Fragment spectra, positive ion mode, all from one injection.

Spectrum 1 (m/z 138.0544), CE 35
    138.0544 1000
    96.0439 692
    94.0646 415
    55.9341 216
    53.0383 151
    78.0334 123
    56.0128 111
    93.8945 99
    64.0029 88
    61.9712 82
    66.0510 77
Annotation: Ion formula C7H8NO2+; adduct and structure open. Class: Pyridines and derivatives. Confidence 1.00. It comes off at 7.1 min.
Peak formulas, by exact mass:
138.0544: C7H8NO2+ (precursor)
96.0439: C5H6NO+ (loss of C2H2O)
94.0646: C6H8N+ (loss of CO2)
78.0334: C5H4N+ (loss of C2H4O2)
56.0128: C2H2NO+ (loss of C5H6O)
53.0383: C4H5+ (loss of C3H3NO2)

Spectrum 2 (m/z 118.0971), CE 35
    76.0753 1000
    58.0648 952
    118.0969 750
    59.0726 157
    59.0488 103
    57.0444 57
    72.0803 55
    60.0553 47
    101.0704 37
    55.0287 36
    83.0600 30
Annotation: Ion C4H12N3O+, likely [M+H]+ of C4H11N3O; structure open. Class: Organonitrogen compounds. Confidence 0.99. It comes off at 7.3 min.
Chance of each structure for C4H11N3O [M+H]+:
2-(3-hydroxypropyl)guanidine, N=C(N)NCCCO: 0.44
other: 0.56
Peak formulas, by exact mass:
118.0969: C4H12N3O+ (precursor)
76.0753: C3H10NO+ (loss of CH2N2)
59.0488: C3H7O+ (loss of CH5N3)
58.0648: C3H8N+ (loss of CH4N2O)
57.0444: C2H5N2+ (loss of C2H7NO)

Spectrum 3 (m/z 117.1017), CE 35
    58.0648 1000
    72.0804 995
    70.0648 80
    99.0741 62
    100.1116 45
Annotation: Ion formula C5H13N2O+; adduct and structure open. Confidence 1.00. It comes off at 7.3 min.
Chance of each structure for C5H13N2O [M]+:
2-amino-n,n,n-trimethyl-2-oxoethanaminium, C[N+](C)(C)CC(N)=O: 0.12
trimethyl(2-nitrosoethyl)azanium, C[N+](C)(C)CCN=O: 0.04
other: 0.84
Peak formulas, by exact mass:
72.0804: C4H10N+ (loss of CH3NO)
70.0648: C4H8N+ (loss of CH5NO)
58.0648: C3H8N+ (loss of C2H5NO)

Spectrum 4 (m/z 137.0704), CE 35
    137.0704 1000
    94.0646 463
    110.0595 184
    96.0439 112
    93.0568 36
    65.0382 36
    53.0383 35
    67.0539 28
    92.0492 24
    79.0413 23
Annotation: Putatively 1-Methylnicotinamide (C7H9N2O, [M]+): C[n+]1cccc(C(N)=O)c1. Belongs to Organoheterocyclic compounds > Pyridines and derivatives. It comes off at 7.3 min.
Peak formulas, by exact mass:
137.0704: C7H9N2O+ (precursor)
110.0595: C6H8NO+ (loss of HCN)
96.0439: C5H6NO+ (loss of C2H3N)
94.0646: C6H8N+ (loss of HNCO)
92.0492: C6H6N+ (loss of CH3NO)
67.0539: C5H7+ (loss of C2H2N2O)
65.0382: C5H5+ (loss of C2H4N2O)
53.0383: C4H5+ (loss of C3H4N2O)

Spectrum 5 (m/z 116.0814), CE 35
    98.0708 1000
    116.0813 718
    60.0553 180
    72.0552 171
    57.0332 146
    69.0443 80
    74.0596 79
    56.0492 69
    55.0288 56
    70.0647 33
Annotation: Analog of 3-Guanidinopropionic acid (N=C(N)NCCC(=O)O); mass difference -15.9949, -O. Ion C4H10N3O+, neutral C4H9N3O. The scaffold is a hypothesis. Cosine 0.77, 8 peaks. It comes off at 7.4 min.
Peak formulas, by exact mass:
116.0813: C4H10N3O+ (precursor)
98.0708: C4H8N3+ (loss of H2O)
74.0596: C3H8NO+ (loss of CH2N2)
57.0332: C3H5O+ (loss of CH5N3)
56.0492: C3H6N+ (loss of CH4N2O)

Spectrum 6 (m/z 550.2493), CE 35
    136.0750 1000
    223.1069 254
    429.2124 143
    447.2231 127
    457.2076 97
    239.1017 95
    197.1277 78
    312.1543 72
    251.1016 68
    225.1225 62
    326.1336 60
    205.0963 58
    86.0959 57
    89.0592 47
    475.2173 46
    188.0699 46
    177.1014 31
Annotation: Ion C25H36N5O9+, likely [M+H]+ of C25H35N5O9; structure open. Class: Polypeptides. Confidence 0.99. It comes off at 7.4 min.
Chance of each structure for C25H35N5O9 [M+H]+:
CC(C)CC(NC(=O)C1CCC(=O)N1)C(=O)NC(CO)C(=O)NC(Cc1ccc(O)cc1)C(=O)NCC(=O)O (in silico): 0.12
CCC(C)C(NC(=O)C1CCC(=O)N1)C(=O)NC(CO)C(=O)NC(Cc1ccc(O)cc1)C(=O)NCC(=O)O (in silico): 0.04
other: 0.84
Peak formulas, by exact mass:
475.2173: C23H31N4O7+ (loss of C2H5NO2)
457.2076: C23H29N4O6+ (loss of C2H7NO3)
326.1336: C14H20N3O6+
312.1543: C14H22N3O5+
251.1016: C12H15N2O4+
239.1017: C11H15N2O4+
225.1225: C11H17N2O3+
223.1069: C11H15N2O3+
205.0963: C11H13N2O2+
197.1277: C10H17N2O2+
188.0699: C11H10NO2+
136.0750: C8H10NO+
89.0592: C4H9O2+
86.0959: C5H12N+

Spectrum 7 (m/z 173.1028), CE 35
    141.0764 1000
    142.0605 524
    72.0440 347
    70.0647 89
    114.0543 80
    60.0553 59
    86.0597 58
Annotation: Ion formula C6H13N4O2+; adduct and structure open. Confidence 0.99. It comes off at 7.4 min.
Peak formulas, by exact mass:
142.0605: C5H8N3O2+ (loss of CH5N)
141.0764: C5H9N4O+ (loss of CH4O)
114.0543: C5H8NO2+ (loss of CH5N3)
86.0597: C4H8NO+ (loss of C2H5N3O)
72.0440: C3H6NO+
70.0647: C4H8N+

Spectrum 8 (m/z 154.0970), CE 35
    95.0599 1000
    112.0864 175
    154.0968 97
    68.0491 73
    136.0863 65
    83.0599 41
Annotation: [M+H]+ of N-Acetylhistamine (C7H11N3O); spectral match. CC(O)=NCCc1cnc[nH]1. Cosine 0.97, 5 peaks. It comes off at 7.4 min.
Peak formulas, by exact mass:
154.0968: C7H12N3O+ (precursor)
136.0863: C7H10N3+ (loss of H2O)
112.0864: C5H10N3+ (loss of C2H2O)
95.0599: C5H7N2+ (loss of C2H5NO)
83.0599: C4H7N2+ (loss of C3H5NO)
68.0491: C4H6N+ (loss of C3H6N2O)

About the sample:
Organism: Homo sapiens
MS platform: Obitrap ID-X Tribrid
Time: 2-10 days (fresh, pre-placement)
Material: tibial bone
Method: HILIC, positive ESI, metabolomics
Decomposition stage: Fresh
Clinical group: deceased body donor
Study: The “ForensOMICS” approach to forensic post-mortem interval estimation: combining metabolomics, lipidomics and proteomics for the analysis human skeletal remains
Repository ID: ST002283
